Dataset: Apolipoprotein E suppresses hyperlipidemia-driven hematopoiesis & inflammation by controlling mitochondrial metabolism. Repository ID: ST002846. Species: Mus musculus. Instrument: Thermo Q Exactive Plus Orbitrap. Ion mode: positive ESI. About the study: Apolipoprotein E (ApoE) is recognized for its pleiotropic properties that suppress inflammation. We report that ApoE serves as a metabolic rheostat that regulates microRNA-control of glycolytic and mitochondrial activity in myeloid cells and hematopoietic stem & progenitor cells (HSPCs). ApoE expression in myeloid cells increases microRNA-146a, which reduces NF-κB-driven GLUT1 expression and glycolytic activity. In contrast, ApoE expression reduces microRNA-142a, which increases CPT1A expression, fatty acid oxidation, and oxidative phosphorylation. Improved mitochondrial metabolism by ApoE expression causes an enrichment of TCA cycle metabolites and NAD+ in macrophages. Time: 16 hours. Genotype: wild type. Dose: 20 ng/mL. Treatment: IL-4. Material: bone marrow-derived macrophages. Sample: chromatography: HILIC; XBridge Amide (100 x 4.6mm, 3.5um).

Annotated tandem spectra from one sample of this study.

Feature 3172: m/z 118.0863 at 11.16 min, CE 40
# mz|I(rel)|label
118.0866|2|C5H12NO2+ (precursor)
72.0809|100|C4H10N+
55.0546|11|C4H7+
Result: Ion formula C5H12NO2+; adduct and structure open. Estimated probability 1.00.

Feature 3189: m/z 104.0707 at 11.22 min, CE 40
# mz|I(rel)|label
104.0706|22|C4H10NO2+ (precursor)
87.0441|100|C4H7O2+
86.0599|52|C4H8NO+
69.0337|33|C4H5O+
68.0495|7|C4H6N+
62.9820|33|
62.0602|9|C2H8NO+
60.0811|36|C3H10N+
58.0654|54|C3H8N+
Result: C4H10NO2+; most likely C4H9NO2 as [M+H]+. No structure assigned. Estimated probability 0.86.

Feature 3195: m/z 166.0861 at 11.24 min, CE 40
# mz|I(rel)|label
143.0967|8|
120.0808|100|C8H10N+
104.0265|8|
82.9450|14|
76.9877|8|
70.1010|7|
Result: C9H12NO2+; most likely C9H11NO2 as [M+H]+. No structure assigned. Estimated probability 0.95.
Ranked candidates for C9H11NO2 [M+H]+: Phenylalanine, NC(Cc1ccccc1)C(=O)O 15%; something else 85%

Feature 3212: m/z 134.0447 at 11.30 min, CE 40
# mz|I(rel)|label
134.0449|4|C4H8NO4+ (precursor)
124.0649|1|
116.0342|6|C4H6NO3+
88.0394|62|C3H6NO2+
74.0237|100|C2H4NO2+
70.0288|4|
Result: Aspartic acid, NC(CC(=O)O)C(=O)O; C4H7NO4, [M+H]+. No standard was run. Estimated probability 0.97.
Ranked candidates for C4H7NO4 [M+H]+: Aspartic acid, NC(CC(=O)O)C(=O)O 97%; something else 3%

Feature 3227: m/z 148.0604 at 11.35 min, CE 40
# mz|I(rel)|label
148.0607|2|C5H10NO4+ (precursor)
130.0500|16|C5H8NO3+
102.0550|25|C4H8NO2+
85.0284|2|C4H5O2+
84.0445|100|C4H6NO+
62.9820|2|
56.0498|3|C3H6N+
Result: Level 2: glutamic acid | C5H9NO4 | [M+H]+ | NC(CCC(=O)O)C(=O)O

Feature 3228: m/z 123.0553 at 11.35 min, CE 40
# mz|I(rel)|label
123.0553|100|C6H7N2O+ (precursor)
96.0445|4|C5H6NO+
82.0263|4|
80.9478|1|
80.0495|10|C5H6N+
69.0789|1|
66.9925|1|
64.8969|1|
Result: Ion formula C6H7N2O+; adduct and structure open. Estimated probability 0.97.

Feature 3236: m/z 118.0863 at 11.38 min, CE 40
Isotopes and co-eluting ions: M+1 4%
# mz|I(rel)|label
118.0866|2|C5H12NO2+ (precursor)
72.0809|100|C4H10N+
55.0546|10|C4H7+
Result: Ion formula C5H12NO2+; adduct and structure open. Estimated probability 1.00.

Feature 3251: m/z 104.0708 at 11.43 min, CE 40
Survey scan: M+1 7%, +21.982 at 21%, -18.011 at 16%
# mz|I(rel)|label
104.0705|10|C4H10NO2+ (precursor)
87.0441|100|C4H7O2+
86.0600|30|C4H8NO+
69.0336|24|C4H5O+
68.0498|4|C4H6N+
62.9820|11|
61.0112|2|
60.0811|29|C3H10N+
58.0655|33|C3H8N+
56.0496|3|
Result: C4H10NO2+; most likely C4H9NO2 as [M+H]+. No structure assigned. Estimated probability 0.87.

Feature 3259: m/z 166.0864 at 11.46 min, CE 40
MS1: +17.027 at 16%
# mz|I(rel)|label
166.0853|4|C9H12NO2+ (precursor)
161.0463|4|
143.0366|3|
124.0870|5|
120.0809|100|C8H10N+
120.0196|7|
53.0484|2|
Result: C9H12NO2+; most likely C9H11NO2 as [M+H]+. No structure assigned. Estimated probability 0.97.
Ranked candidates for C9H11NO2 [M+H]+: Phenylalanine, NC(Cc1ccccc1)C(=O)O 18%; something else 82%

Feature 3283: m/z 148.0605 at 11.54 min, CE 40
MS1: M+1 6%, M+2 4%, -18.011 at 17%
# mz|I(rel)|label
148.0608|4|C5H10NO4+ (precursor)
130.0499|15|C5H8NO3+
102.0550|26|C4H8NO2+
85.0478|1|
85.0284|3|C4H5O2+
84.0445|100|C4H6NO+
62.9819|2|
56.0498|2|C3H6N+
Result: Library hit: glutamic acid; C5H9NO4; [M+H]+; OC(=O)C(N)CCC(=O)O.

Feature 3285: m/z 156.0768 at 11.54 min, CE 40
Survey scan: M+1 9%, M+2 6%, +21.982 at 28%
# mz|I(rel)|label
156.0768|9|C6H10N3O2+ (precursor)
114.0665|2|
110.0714|100|C5H8N3+ histidine immonium
95.0605|6|C5H7N2+
93.0445|3|C5H5N2+
87.0917|1|
83.0603|4|C4H7N2+ (piece *Cc1cnc[nH]1)
82.0524|1|
58.0654|2|
Result: Neutral formula C6H9N3O2 ([M+H]+); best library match histidine, SMILES NC(Cc1cnc[nH]1)C(=O)O.

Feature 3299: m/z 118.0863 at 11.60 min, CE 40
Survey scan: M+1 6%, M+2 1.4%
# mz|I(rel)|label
118.0865|2|C5H12NO2+ (precursor)
72.0809|100|C4H10N+
55.0546|9|C4H7+
Result: Ion formula C5H12NO2+; adduct and structure open. Estimated probability 1.00.

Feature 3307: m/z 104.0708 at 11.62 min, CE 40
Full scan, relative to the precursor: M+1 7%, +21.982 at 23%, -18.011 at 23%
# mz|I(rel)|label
104.0706|10|C4H10NO2+ (precursor)
95.9465|2|
87.0441|100|C4H7O2+
86.0601|37|C4H8NO+
71.0127|2|
69.0336|28|C4H5O+
68.0496|6|C4H6N+
62.9820|23|
62.0603|7|C2H8NO+
61.9187|2|
61.0110|2|
60.0810|30|C3H10N+
58.0655|41|C3H8N+
56.0497|3|
Result: C4H10NO2+; most likely C4H9NO2 as [M+H]+. No structure assigned. Estimated probability 0.86.

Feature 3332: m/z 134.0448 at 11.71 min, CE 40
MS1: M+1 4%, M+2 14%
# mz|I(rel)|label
134.0450|6|C4H8NO4+ (precursor)
116.0341|8|C4H6NO3+
107.8552|1|
98.0964|2|
91.1248|2|
88.0394|70|C3H6NO2+
86.0965|3|
74.0237|100|C2H4NO2+
70.0287|4|
Result: Aspartic acid, NC(CC(=O)O)C(=O)O; C4H7NO4, [M+H]+. No standard was run. Likely class: Carboxylic acids and derivatives. Estimated probability 0.97.
Ranked candidates for C4H7NO4 [M+H]+: Aspartic acid, NC(CC(=O)O)C(=O)O 97%; something else 3%

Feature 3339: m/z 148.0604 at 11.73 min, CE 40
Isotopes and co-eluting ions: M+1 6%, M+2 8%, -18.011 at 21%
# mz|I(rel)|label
148.0607|4|C5H10NO4+ (precursor)
131.0533|1|
130.0501|17|C5H8NO3+
102.0551|26|C4H8NO2+
85.0479|1|
85.0284|2|C4H5O2+
84.0445|100|C4H6NO+
62.9820|5|
56.0497|2|C3H6N+
Result: C5H9NO4, seen as [M+H]+. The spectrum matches glutamic acid, C(=O)(O)C(N)CCC(=O)O (MSI level 2).

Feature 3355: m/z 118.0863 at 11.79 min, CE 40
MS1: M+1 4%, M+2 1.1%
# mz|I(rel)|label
118.0863|3|C5H12NO2+ (precursor)
72.0809|100|C4H10N+
55.0546|10|C4H7+
Result: Ion formula C5H12NO2+; adduct and structure open. Likely class: Carboxylic acids and derivatives. Estimated probability 1.00.

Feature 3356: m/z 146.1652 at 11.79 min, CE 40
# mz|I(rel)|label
129.1385|11|C7H17N2+
112.1121|36|
104.9924|53|
92.0356|4|
84.0809|5|
75.0916|5|C3H11N2+
72.0809|100|C4H10N+ (piece *CCCCN)
58.0654|4|C3H8N+
Result: Neutral formula C7H19N3 ([M+H]+); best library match spermidine, SMILES NCCCCNCCCN.

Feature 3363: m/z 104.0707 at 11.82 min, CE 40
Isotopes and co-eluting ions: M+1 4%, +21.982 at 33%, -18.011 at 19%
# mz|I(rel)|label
104.0705|14|C4H10NO2+ (precursor)
93.1252|2|
87.0441|100|C4H7O2+
86.0601|32|C4H8NO+
69.0336|21|C4H5O+
68.0496|4|C4H6N+
62.9820|23|
62.0601|3|
60.0811|21|C3H10N+
58.0655|43|C3H8N+
56.0498|4|
Result: C4H10NO2+; most likely C4H9NO2 as [M+H]+. No structure assigned. Estimated probability 0.86.
